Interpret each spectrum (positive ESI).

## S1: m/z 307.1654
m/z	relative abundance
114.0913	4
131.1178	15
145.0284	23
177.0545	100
N-(4-acetamidobutyl)-3-(4-hydroxy-3-methoxyphenyl)prop-2-enamide, C16H22N2O4, [M+H]+, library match (level 2). SMILES COc1cc(C=CC(=O)NCCCCNC(C)=O)ccc1O. Compound class: Phenylpropanoids and polyketides > Cinnamic acids and derivatives. It comes off at 2.9 min.
Peaks:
m/z 177.0545 C10H9O3+ feruloyl acylium
m/z 145.0284 C9H5O2+
m/z 131.1178 C6H15N2O+
m/z 114.0913 C6H12NO+

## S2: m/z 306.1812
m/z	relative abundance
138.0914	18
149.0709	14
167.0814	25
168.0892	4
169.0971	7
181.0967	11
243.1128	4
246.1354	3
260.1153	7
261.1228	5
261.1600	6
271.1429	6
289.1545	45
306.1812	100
Ion formula probably C16H24N3O3+. Confidence 0.86. It comes off at 2.9 min.
Peaks:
m/z 306.1812 C16H24N3O3+ (precursor)
m/z 289.1545 C16H21N2O3+ (NH3 lost)
m/z 261.1600 C15H21N2O2+ (CH3NO lost)
m/z 261.1228 C14H17N2O3+ (C2H7N lost)
m/z 260.1153 C14H16N2O3+•
m/z 243.1128 C14H15N2O2+ (C2H9NO lost)
m/z 181.0967 C9H13N2O2+
m/z 169.0971 C8H13N2O2+
m/z 167.0814 C8H11N2O2+
m/z 149.0709 C8H9N2O+
m/z 138.0914 C8H12NO+

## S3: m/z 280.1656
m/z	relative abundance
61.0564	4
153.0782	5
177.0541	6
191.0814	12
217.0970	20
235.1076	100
Ion formula probably C14H22N3O3+. Confidence 0.60. It comes off at 2.9 min.
Peaks:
m/z 235.1076 C12H15N2O3+ (C2H7N lost)
m/z 217.0970 C12H13N2O2+ (C2H9NO lost)
m/z 191.0814 C10H11N2O2+ (C4H11NO lost)
m/z 177.0541 C10H9O3+

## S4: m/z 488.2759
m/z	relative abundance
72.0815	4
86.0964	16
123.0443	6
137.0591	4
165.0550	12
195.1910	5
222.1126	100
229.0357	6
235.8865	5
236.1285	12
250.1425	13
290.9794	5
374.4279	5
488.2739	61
Ion C26H38N3O6+, likely [M+H]+ of C26H37N3O6; structure open. Likely class: Phenols. Confidence 0.94. It comes off at 2.7 min.
Peaks:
m/z 488.2739 C26H38N3O6+ (precursor)
m/z 236.1285 C13H18NO3+
m/z 222.1126 C12H16NO3+
m/z 165.0550 C9H9O3+
m/z 137.0591 C8H9O2+
m/z 123.0443 C7H7O2+
m/z 86.0964 C5H12N+
Structure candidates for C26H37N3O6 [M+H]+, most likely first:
CN(CCCCNCCCNC(=O)CCc1ccc(O)c(O)c1)C(=O)CCc1ccc(O)c(O)c1 (in silico) (11%)
O=C(CCc1ccc(O)c(O)c1)NCCCCCNCCCNC(=O)CCc1ccc(O)c(O)c1 (in silico) (8%)
not listed (81%)

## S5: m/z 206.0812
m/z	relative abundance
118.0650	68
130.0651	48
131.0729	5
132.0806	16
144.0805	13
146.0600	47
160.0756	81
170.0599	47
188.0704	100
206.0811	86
[M+H]+, C11H11NO3, O=C(O)C(O)Cc1c[nH]c2ccccc12, Indolelactic acid [level 2]. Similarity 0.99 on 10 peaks. It comes off at 2.9 min.
Peaks:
m/z 206.0811 C11H12NO3+ (precursor)
m/z 188.0704 C11H10NO2+ (H2O lost)
m/z 170.0599 C11H8NO+ (2 H2O lost)
m/z 160.0756 C10H10NO+ (CH2O2 lost)
m/z 146.0600 C9H8NO+ (C2H4O2 lost)
m/z 144.0805 C10H10N+ (CH2O3 lost)
m/z 132.0806 C9H10N+ (C2H2O3 lost)
m/z 130.0651 C9H8N+ indolylmethyl (quinolinium)
m/z 118.0650 C8H8N+ (C3H4O3 lost)

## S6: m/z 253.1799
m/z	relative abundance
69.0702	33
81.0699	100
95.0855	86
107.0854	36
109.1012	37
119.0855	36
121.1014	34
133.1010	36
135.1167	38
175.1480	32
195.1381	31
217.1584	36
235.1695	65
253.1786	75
Ion C15H25O3+, likely [M+H]+ of C15H24O3; structure open. Confidence 0.73. It comes off at 2.6 min.
Peaks:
m/z 253.1786 C15H25O3+ (precursor)
m/z 235.1695 C15H23O2+ (H2O lost)
m/z 217.1584 C15H21O+ (2 H2O lost)
m/z 195.1381 C12H19O2+ (C3H6O lost)
m/z 175.1480 C13H19+ (C2H6O3 lost)
m/z 135.1167 C10H15+
m/z 133.1010 C10H13+
m/z 119.0855 C9H11+
m/z 109.1012 C8H13+
m/z 107.0854 C8H11+
m/z 95.0855 C7H11+
m/z 81.0699 C6H9+
m/z 69.0702 C5H9+

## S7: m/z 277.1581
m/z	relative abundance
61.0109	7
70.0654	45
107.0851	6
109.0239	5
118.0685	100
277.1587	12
Ion C12H25N2O3S+, likely [M+H]+ of C12H24N2O3S; structure open. Likely class: Carboxylic acids and derivatives. Confidence 0.99. It comes off at 2.0 min.
Peaks:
m/z 277.1587 C12H25N2O3S+ (precursor)
m/z 118.0685 C5H12NS+
m/z 107.0851 C8H11+
m/z 70.0654 C4H8N+
m/z 61.0109 C2H5S+

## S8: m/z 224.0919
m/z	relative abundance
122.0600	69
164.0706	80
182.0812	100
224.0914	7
Ion C11H14NO4+, likely [M+H]+ of C11H13NO4; structure open. Likely class: Phenylpropanoic acids. Confidence 0.98. It comes off at 2.3 min.
Peaks:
m/z 224.0914 C11H14NO4+ (precursor)
m/z 182.0812 C9H12NO3+ (C2H2O lost)
m/z 164.0706 C9H10NO2+ (C2H4O2 lost)
m/z 122.0600 C7H8NO+
Structure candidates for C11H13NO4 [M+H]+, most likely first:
3-(3-acetamido-4-hydroxyphenyl)propanoic acid, CC(=O)Nc1cc(CCC(=O)O)ccc1O (26%)
not listed (74%)

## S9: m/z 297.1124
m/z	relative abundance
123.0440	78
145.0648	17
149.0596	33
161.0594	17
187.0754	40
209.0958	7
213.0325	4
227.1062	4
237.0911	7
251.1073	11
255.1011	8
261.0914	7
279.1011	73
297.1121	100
Composition C18H17O4+; not identified further. Confidence 1.00. It comes off at 2.7 min.
Peaks:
m/z 297.1121 C18H17O4+ (precursor)
m/z 279.1011 C18H15O3+ (H2O lost)
m/z 261.0914 C18H13O2+ (2 H2O lost)
m/z 255.1011 C16H15O3+ (C2H2O lost)
m/z 251.1073 C17H15O2+ (CH2O2 lost)
m/z 237.0911 C16H13O2+ (C2H4O2 lost)
m/z 227.1062 C15H15O2+ (C3H2O2 lost)
m/z 209.0958 C15H13O+ (C3H4O3 lost)
m/z 187.0754 C12H11O2+
m/z 161.0594 C10H9O2+
m/z 149.0596 C9H9O2+
m/z 145.0648 C10H9O+
m/z 123.0440 C7H7O2+

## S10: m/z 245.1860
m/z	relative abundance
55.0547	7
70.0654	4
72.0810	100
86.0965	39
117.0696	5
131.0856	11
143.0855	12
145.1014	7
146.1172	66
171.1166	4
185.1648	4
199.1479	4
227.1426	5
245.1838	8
Ion C12H25N2O3+, likely [M+H]+ of C12H24N2O3; structure open. Confidence 0.97. It comes off at 2.7 min.
Peaks:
m/z 245.1838 C12H25N2O3+ (precursor)
m/z 185.1648 C10H21N2O+ (C2H4O2 lost)
m/z 146.1172 C7H16NO2+ (C5H9NO lost)
m/z 145.1014 C11H13+
m/z 131.0856 C10H11+
m/z 117.0696 C9H9+
m/z 86.0965 C5H12N+
m/z 72.0810 C4H10N+
m/z 70.0654 C4H8N+
m/z 55.0547 C4H7+

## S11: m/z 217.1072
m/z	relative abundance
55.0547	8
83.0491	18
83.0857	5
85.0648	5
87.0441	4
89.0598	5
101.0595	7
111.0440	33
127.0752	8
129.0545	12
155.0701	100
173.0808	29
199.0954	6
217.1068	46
Composition C10H17O5+; not identified further. Confidence 0.99. It comes off at 2.8 min.
Peaks:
m/z 217.1068 C10H17O5+ (precursor)
m/z 199.0954 C10H15O4+ (H2O lost)
m/z 173.0808 C8H13O4+ (C2H4O lost)
m/z 155.0701 C8H11O3+ (C2H6O2 lost)
m/z 129.0545 C6H9O3+ (C4H8O2 lost)
m/z 127.0752 C7H11O2+ (C3H6O3 lost)
m/z 111.0440 C6H7O2+
m/z 101.0595 C5H9O2+
m/z 89.0598 C4H9O2+
m/z 87.0441 C4H7O2+
m/z 85.0648 C5H9O+
m/z 83.0857 C6H11+
m/z 83.0491 C5H7O+
m/z 55.0547 C4H7+

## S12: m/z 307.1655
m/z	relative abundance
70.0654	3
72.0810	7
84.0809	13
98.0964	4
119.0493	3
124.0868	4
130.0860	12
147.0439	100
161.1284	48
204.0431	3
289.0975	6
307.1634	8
Ion C16H23N2O4+, likely [M+H]+ of C16H22N2O4; structure open. Confidence 0.97. It comes off at 2.4 min.
Peaks:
m/z 307.1634 C16H23N2O4+ (precursor)
m/z 161.1284 C7H17N2O2+
m/z 147.0439 C9H7O2+
m/z 130.0860 C6H12NO2+
m/z 84.0809 C5H10N+
m/z 72.0810 C4H10N+

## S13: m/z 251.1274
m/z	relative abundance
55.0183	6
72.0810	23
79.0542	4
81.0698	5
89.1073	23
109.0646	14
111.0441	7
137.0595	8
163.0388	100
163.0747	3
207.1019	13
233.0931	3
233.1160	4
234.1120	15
Ion C14H19O4+, likely [M+H]+ of C14H18O4; structure open. Likely class: Cinnamic acids and derivatives. Confidence 0.92. It comes off at 1.2 min.
Peaks:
m/z 207.1019 C12H15O3+ (C2H4O lost)
m/z 163.0388 C9H7O3+ (C5H12O lost)
m/z 137.0595 C8H9O2+
m/z 111.0441 C6H7O2+
m/z 109.0646 C7H9O+
m/z 81.0698 C6H9+
m/z 55.0183 C3H3O+
Structure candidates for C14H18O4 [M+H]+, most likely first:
1-(3,4-dihydroxyphenyl)-5-hydroxyoct-1-en-3-one, CCCC(O)CC(=O)C=Cc1ccc(O)c(O)c1 (38%)
1-(3,4-dihydroxyphenyl)-8-hydroxyoct-1-en-3-one, O=C(C=Cc1ccc(O)c(O)c1)CCCCCO (3%)
not listed (59%)

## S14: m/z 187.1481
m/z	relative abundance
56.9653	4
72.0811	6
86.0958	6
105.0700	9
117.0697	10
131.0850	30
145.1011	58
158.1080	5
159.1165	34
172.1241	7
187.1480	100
Precursor ion composition C14H19+; no structure assigned. It comes off at 2.5 min.
Peaks:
m/z 187.1480 C14H19+ (precursor)
m/z 172.1241 C13H16+•
m/z 159.1165 C12H15+ (C2H4 lost)
m/z 145.1011 C11H13+ (C3H6 lost)
m/z 131.0850 C10H11+ (C4H8 lost)
m/z 117.0697 C9H9+ (C5H10 lost)
m/z 105.0700 C8H9+ (C6H10 lost)

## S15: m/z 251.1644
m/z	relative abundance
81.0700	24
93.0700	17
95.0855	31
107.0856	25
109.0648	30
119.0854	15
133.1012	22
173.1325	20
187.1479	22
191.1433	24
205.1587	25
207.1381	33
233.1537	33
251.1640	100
Composition C15H23O3+; not identified further. Confidence 1.00. It comes off at 2.3 min.
Peaks:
m/z 251.1640 C15H23O3+ (precursor)
m/z 233.1537 C15H21O2+ (H2O lost)
m/z 207.1381 C13H19O2+ (C2H4O lost)
m/z 205.1587 C14H21O+ (CH2O2 lost)
m/z 191.1433 C13H19O+ (C2H4O2 lost)
m/z 187.1479 C14H19+ (CH2O2 + H2O lost)
m/z 173.1325 C13H17+ (C2H6O3 lost)
m/z 133.1012 C10H13+
m/z 119.0854 C9H11+
m/z 109.0648 C7H9O+
m/z 107.0856 C8H11+
m/z 95.0855 C7H11+
m/z 93.0700 C7H9+
m/z 81.0700 C6H9+

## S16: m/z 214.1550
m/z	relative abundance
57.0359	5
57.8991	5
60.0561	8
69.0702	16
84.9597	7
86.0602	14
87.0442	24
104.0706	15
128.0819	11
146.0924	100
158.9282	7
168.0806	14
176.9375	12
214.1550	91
Ion C10H20N3O2+, likely [M+H]+ of C10H19N3O2; structure open. Confidence 0.96. It comes off at 2.0 min.
Peaks:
m/z 214.1550 C10H20N3O2+ (precursor)
m/z 146.0924 C5H12N3O2+ (C5H8 lost)
m/z 128.0819 C5H10N3O+ (C5H10O lost)
m/z 104.0706 C4H10NO2+
m/z 87.0442 C4H7O2+
m/z 86.0602 C4H8NO+
m/z 69.0702 C5H9+
Structure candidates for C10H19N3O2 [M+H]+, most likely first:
CC(C)=CCNC(N)=NCCCC(=O)O (21%)
N-(3-carboxypropyl)-N-(3-methyl-2-butenyl) guanidine, CC(C)=CCN(CCCC(=O)O)C(=N)N (10%)
CC(C)=CCOC(=O)CCCN=C(N)N (in silico) (6%)
not listed (63%)

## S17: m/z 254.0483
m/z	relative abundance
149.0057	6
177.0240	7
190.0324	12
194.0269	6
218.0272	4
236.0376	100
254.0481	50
Ion C11H12NO4S+, likely [M+H]+ of C11H11NO4S; structure open. Confidence 0.74. It comes off at 2.7 min.
Peaks:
m/z 254.0481 C11H12NO4S+ (precursor)
m/z 236.0376 C11H10NO3S+ (H2O lost)
m/z 218.0272 C11H8NO2S+ (2 H2O lost)
m/z 194.0269 C9H8NO2S+ (C2H4O2 lost)
m/z 190.0324 C10H8NOS+ (CH2O2 + H2O lost)
m/z 149.0057 C8H5OS+

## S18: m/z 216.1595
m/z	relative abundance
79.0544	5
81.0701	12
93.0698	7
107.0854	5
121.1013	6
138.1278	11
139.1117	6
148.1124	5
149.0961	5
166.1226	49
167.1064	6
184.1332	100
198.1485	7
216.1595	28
Ion C11H22NO3+, likely [M+H]+ of C11H21NO3; structure open. Confidence 0.92. It comes off at 2.9 min.
Peaks:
m/z 216.1595 C11H22NO3+ (precursor)
m/z 198.1485 C11H20NO2+ (H2O lost)
m/z 184.1332 C10H18NO2+ (CH4O lost)
m/z 167.1064 C10H15O2+ (CH7NO lost)
m/z 166.1226 C10H16NO+ (CH6O2 lost)
m/z 149.0961 C10H13O+ (CH9NO2 lost)
m/z 148.1124 C10H14N+ (CH8O3 lost)
m/z 139.1117 C9H15O+ (C2H7NO2 lost)
m/z 138.1278 C9H16N+ (C2H6O3 lost)
m/z 107.0854 C8H11+
m/z 93.0698 C7H9+
m/z 81.0701 C6H9+
m/z 79.0544 C6H7+

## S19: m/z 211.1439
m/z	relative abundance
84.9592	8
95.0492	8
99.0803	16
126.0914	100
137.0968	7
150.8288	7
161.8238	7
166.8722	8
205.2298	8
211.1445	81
Ion C11H19N2O2+, likely [M+H]+ of C11H18N2O2; structure open. Likely class: Carboxylic acids and derivatives. Confidence 0.93. It comes off at 2.0 min.
Peaks:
m/z 211.1445 C11H19N2O2+ (precursor)
m/z 137.0968 C9H13O+ (C2H6N2O lost)
m/z 126.0914 C7H12NO+ (C4H7NO lost)
m/z 99.0803 C6H11O+
m/z 95.0492 C6H7O+

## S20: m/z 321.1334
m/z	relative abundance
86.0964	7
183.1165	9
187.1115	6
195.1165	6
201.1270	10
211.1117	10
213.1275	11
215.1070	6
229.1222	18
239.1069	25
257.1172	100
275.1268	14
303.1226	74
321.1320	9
Ion C17H21O6+, likely [M+H]+ of C17H20O6; structure open. Confidence 0.97. It comes off at 2.5 min.
Peaks:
m/z 321.1320 C17H21O6+ (precursor)
m/z 303.1226 C17H19O5+ (H2O lost)
m/z 275.1268 C16H19O4+ (CH2O2 lost)
m/z 257.1172 C16H17O3+ (CH2O2 + H2O lost)
m/z 239.1069 C16H15O2+ (CH6O4 lost)
m/z 229.1222 C15H17O2+ (C2H4O4 lost)
m/z 215.1070 C14H15O2+
m/z 213.1275 C15H17O+
m/z 211.1117 C15H15O+
m/z 201.1270 C14H17O+
m/z 195.1165 C15H15+
m/z 187.1115 C13H15O+
m/z 183.1165 C14H15+
Structure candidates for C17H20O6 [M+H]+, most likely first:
CC12C(=O)OC3CC4=C(O)C(=O)CCC4C4(CCC1(O)OC4)C32 (7%)
CCC1OC(=O)C2=C1CC1OC(=O)C3(C)C(O)C4OC4C2(C)C13 (4%)
not listed (89%)

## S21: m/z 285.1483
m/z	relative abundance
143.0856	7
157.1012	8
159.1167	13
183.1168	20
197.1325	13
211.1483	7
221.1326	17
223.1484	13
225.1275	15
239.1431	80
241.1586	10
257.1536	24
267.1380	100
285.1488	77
Composition C18H21O3+; not identified further. Confidence 1.00. It comes off at 3.0 min.
Peaks:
m/z 285.1488 C18H21O3+ (precursor)
m/z 267.1380 C18H19O2+ (H2O lost)
m/z 257.1536 C17H21O2+ (CO lost)
m/z 241.1586 C17H21O+ (CO2 lost)
m/z 239.1431 C17H19O+ (CH2O2 lost)
m/z 225.1275 C16H17O+ (C2H4O2 lost)
m/z 223.1484 C17H19+ (CH2O3 lost)
m/z 221.1326 C17H17+ (CH2O2 + H2O lost)
m/z 211.1483 C16H19+ (C2H2O3 lost)
m/z 197.1325 C15H17+ (C3H4O3 lost)
m/z 183.1168 C14H15+
m/z 159.1167 C12H15+
m/z 157.1012 C12H13+
m/z 143.0856 C11H11+

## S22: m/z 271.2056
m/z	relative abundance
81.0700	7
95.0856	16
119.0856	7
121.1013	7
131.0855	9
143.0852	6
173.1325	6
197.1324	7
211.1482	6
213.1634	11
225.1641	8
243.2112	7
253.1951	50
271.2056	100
Composition C19H27O+; not identified further. Confidence 1.00. It comes off at 3.0 min.
Peaks:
m/z 271.2056 C19H27O+ (precursor)
m/z 253.1951 C19H25+ (H2O lost)
m/z 243.2112 C18H27+ (CO lost)
m/z 225.1641 C17H21+ (C2H6O lost)
m/z 213.1634 C16H21+ (C3H6O lost)
m/z 211.1482 C16H19+ (C3H8O lost)
m/z 197.1324 C15H17+ (C4H10O lost)
m/z 173.1325 C13H17+ (C6H10O lost)
m/z 143.0852 C11H11+
m/z 131.0855 C10H11+
m/z 119.0856 C9H11+
m/z 95.0856 C7H11+
m/z 81.0700 C6H9+

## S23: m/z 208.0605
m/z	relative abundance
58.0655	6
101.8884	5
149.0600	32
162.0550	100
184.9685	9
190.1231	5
Ion C10H10NO4+, likely [M+H]+ of C10H9NO4; structure open. Confidence 0.87. It comes off at 1.5 min.
Peaks:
m/z 162.0550 C9H8NO2+ (CH2O2 lost)
m/z 149.0600 C9H9O2+ (CHNO2 lost)

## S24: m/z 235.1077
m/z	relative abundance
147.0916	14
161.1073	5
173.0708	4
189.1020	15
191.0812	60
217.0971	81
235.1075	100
Composition C12H15N2O3+; not identified further. Confidence 1.00. It comes off at 2.9 min.
Peaks:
m/z 235.1075 C12H15N2O3+ (precursor)
m/z 217.0971 C12H13N2O2+ (H2O lost)
m/z 191.0812 C10H11N2O2+ (C2H4O lost)
m/z 189.1020 C11H13N2O+ (CH2O2 lost)
m/z 173.0708 C10H9N2O+ (C2H6O2 lost)
m/z 161.1073 C10H13N2+ (C2H2O3 lost)
m/z 147.0916 C9H11N2+ (C3H4O3 lost)

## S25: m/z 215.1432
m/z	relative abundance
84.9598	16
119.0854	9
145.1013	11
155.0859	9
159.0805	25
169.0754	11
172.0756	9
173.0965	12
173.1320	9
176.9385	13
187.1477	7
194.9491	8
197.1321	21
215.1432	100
Composition C15H19O+; not identified further. Likely class: Prenol lipids. Confidence 1.00. It comes off at 2.3 min.
Peaks:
m/z 215.1432 C15H19O+ (precursor)
m/z 197.1321 C15H17+ (H2O lost)
m/z 187.1477 C14H19+ (CO lost)
m/z 173.1320 C13H17+ (C2H2O lost)
m/z 173.0965 C12H13O+ (C3H6 lost)
m/z 159.0805 C11H11O+ (C4H8 lost)
m/z 155.0859 C12H11+ (C3H8O lost)
m/z 145.1013 C11H13+ (C4H6O lost)
m/z 119.0854 C9H11+ (C6H8O lost)
Structure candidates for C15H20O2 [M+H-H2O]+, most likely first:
C=C1C(=O)OC2CC3(C)CCCC(=C)C3CC12 (30%)
not listed (70%)

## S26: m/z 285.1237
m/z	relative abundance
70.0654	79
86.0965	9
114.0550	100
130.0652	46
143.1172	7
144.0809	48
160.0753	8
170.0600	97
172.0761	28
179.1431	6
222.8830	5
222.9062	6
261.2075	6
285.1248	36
Composition C16H17N2O3+; not identified further. Likely class: Carboxylic acids and derivatives. Confidence 0.99. It comes off at 2.5 min.
Peaks:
m/z 285.1248 C16H17N2O3+ (precursor)
m/z 172.0761 C11H10NO+
m/z 170.0600 C11H8NO+
m/z 160.0753 C10H10NO+
m/z 144.0809 C10H10N+
m/z 130.0652 C9H8N+
m/z 114.0550 C5H8NO2+
m/z 70.0654 C4H8N+

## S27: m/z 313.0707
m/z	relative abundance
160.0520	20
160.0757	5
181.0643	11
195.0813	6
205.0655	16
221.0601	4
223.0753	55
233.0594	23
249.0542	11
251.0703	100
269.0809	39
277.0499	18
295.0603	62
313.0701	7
Level 3: C17H12O6 | [M+H]+ | 4-(3,4-dihydroxyphenyl)-6,7-dihydroxynaphthalene-2-carboxylic acid or isomer | O=C(O)c1cc(-c2ccc(O)c(O)c2)c2cc(O)c(O)cc2c1. It comes off at 2.8 min.
Peaks:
m/z 313.0701 C17H13O6+ (precursor)
m/z 295.0603 C17H11O5+ (H2O lost)
m/z 277.0499 C17H9O4+ (2 H2O lost)
m/z 269.0809 C16H13O4+ (CO2 lost)
m/z 251.0703 C16H11O3+ (CH2O3 lost)
m/z 249.0542 C16H9O3+ (CH2O2 + H2O lost)
m/z 233.0594 C16H9O2+ (CH4O4 lost)
m/z 223.0753 C15H11O2+ (C2H2O4 lost)
m/z 221.0601 C15H9O2+ (C2H4O4 lost)
m/z 205.0655 C15H9O+
m/z 195.0813 C14H11O+
m/z 181.0643 C13H9O+
m/z 160.0520 C10H8O2+•

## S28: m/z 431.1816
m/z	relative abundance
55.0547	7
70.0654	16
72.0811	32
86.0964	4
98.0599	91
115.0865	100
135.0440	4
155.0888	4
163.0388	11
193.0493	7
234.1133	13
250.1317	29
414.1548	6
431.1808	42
Ion formula probably C22H27N2O7+. Confidence 0.59. It comes off at 2.7 min.
Peaks:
m/z 431.1808 C22H27N2O7+ (precursor)
m/z 414.1548 C22H24NO7+ (NH3 lost)
m/z 250.1317 C13H18N2O3+•
m/z 234.1133 C13H16NO3+
m/z 193.0493 C10H9O4+
m/z 163.0388 C9H7O3+
m/z 135.0440 C8H7O2+
m/z 115.0865 C5H11N2O+
m/z 98.0599 C5H8NO+
m/z 86.0964 C5H12N+
m/z 72.0811 C4H10N+
m/z 70.0654 C4H8N+
m/z 55.0547 C4H7+

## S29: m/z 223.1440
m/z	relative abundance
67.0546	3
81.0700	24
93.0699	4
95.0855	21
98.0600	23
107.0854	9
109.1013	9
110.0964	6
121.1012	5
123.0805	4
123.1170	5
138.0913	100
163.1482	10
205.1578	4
Composition C12H19N2O2+; not identified further. Confidence 0.99. It comes off at 2.4 min.
Peaks:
m/z 138.0913 C8H12NO+ (C4H7NO lost)
m/z 123.1170 C9H15+
m/z 123.0805 C8H11O+
m/z 110.0964 C7H12N+
m/z 109.1013 C8H13+
m/z 107.0854 C8H11+
m/z 98.0600 C5H8NO+
m/z 95.0855 C7H11+
m/z 93.0699 C7H9+
m/z 81.0700 C6H9+

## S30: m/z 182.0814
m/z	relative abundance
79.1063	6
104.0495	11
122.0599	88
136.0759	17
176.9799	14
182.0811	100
Composition C9H12NO3+; not identified further. Possibly formed in the source. Confidence 0.99. It comes off at 2.3 min.
Peaks:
m/z 182.0811 C9H12NO3+ (precursor)
m/z 136.0759 C8H10NO+ (CH2O2 lost)
m/z 122.0599 C7H8NO+ (C2H4O2 lost)
m/z 104.0495 C7H6N+ (C2H6O3 lost)

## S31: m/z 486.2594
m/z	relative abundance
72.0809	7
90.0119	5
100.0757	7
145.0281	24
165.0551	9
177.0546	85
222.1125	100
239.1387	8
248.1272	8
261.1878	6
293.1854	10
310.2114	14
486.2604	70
Ion C26H36N3O6+, likely [M+H]+ of C26H35N3O6; structure open. Likely class: Phenols. Confidence 0.98. It comes off at 2.9 min.
Peaks:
m/z 486.2604 C26H36N3O6+ (precursor)
m/z 310.2114 C16H28N3O3+
m/z 293.1854 C16H25N2O3+
m/z 248.1272 C14H18NO3+
m/z 239.1387 C12H19N2O3+
m/z 222.1125 C12H16NO3+
m/z 177.0546 C10H9O3+
m/z 165.0551 C9H9O3+
m/z 145.0281 C9H5O2+
m/z 100.0757 C5H10NO+
m/z 72.0809 C4H10N+
Structure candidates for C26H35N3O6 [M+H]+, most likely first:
COc1cc(C=CC(=O)NCCCCNCCCNC(=O)CCc2ccc(O)c(O)c2)ccc1O (in silico) (17%)
COc1cc(C=CC(=O)NCCCNCCCCNC(=O)CCc2ccc(O)c(O)c2)ccc1O (in silico) (6%)
not listed (77%)

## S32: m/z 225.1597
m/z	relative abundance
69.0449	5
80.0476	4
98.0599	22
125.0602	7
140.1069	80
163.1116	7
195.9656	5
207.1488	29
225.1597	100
Composition C12H21N2O2+; not identified further. Confidence 0.99. It comes off at 2.4 min.
Peaks:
m/z 225.1597 C12H21N2O2+ (precursor)
m/z 207.1488 C12H19N2O+ (H2O lost)
m/z 163.1116 C11H15O+ (CH6N2O lost)
m/z 140.1069 C8H14NO+ (C4H7NO lost)
m/z 125.0602 C7H9O2+
m/z 98.0599 C5H8NO+
m/z 69.0449 C3H5N2+

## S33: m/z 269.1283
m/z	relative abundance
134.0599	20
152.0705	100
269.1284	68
Ion C16H17N2O2+, likely [M+H]+ of C16H16N2O2; structure open. Confidence 0.91. It comes off at 2.8 min.
Peaks:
m/z 269.1284 C16H17N2O2+ (precursor)
m/z 152.0705 C8H10NO2+
m/z 134.0599 C8H8NO+

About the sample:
Source given for the study: environmental samples
Instrument: Q Exactive
Preparation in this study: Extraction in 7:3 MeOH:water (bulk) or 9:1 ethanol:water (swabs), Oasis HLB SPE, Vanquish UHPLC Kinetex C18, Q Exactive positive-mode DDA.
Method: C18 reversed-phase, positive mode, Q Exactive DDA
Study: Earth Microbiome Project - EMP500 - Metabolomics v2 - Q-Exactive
